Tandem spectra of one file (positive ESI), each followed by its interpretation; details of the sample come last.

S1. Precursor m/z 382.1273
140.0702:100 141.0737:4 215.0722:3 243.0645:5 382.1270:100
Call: Formula only (level 4): ion C21H20NO6+; adduct uncertain. Eluted at 190 s.
Fragment ions: 140.0702 C7H10NO2+; 243.0645 C14H11O4+; 382.1270 C21H20NO6+ (precursor)

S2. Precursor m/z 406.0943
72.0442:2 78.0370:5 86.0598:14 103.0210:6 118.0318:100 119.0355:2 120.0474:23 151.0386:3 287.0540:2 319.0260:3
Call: Ion formula probably C19H20NO7S+. Eluted at 218 s.
Fragment ions: 78.0370 C2H8NS+; 86.0598 C4H8NO+; 103.0210 C4H7OS+; 118.0318 C4H8NOS+; 120.0474 C4H10NOS+

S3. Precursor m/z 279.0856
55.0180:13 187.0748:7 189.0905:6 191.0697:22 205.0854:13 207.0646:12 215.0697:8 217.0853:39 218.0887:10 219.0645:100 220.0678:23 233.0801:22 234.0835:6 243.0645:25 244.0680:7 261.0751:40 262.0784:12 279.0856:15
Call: C14H15O6+; most likely C14H14O6 as [M+H]+. No structure assigned. Eluted at 222 s.
Fragment ions: 55.0180 C3H3O+; 187.0748 C12H11O2+ (loss of C2H4O4); 189.0905 C12H13O2+ (loss of C2H2O4); 191.0697 C11H11O3+ (loss of C3H4O3); 205.0854 C12H13O3+ (loss of C2H2O3); 207.0646 C11H11O4+ (loss of C3H4O2); 215.0697 C13H11O3+ (loss of CH2O2 + H2O); 217.0853 C13H13O3+ (loss of CH2O3); 219.0645 C12H11O4+ (loss of C2H4O2); 233.0801 C13H13O4+ (loss of CH2O2); 243.0645 C14H11O4+ (loss of 2 H2O); 261.0751 C14H13O5+ (loss of H2O); 279.0856 C14H15O6+ (precursor)

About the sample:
Organism or sample type: Alternaria
Mass spectrometer: Q Exactive
Time: 3 weeks
Extract: ethyl acetate
Material: fungal culture extract
Method: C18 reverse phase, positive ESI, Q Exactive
Data set: Chemical and Genetic Fungal Diversity
Repository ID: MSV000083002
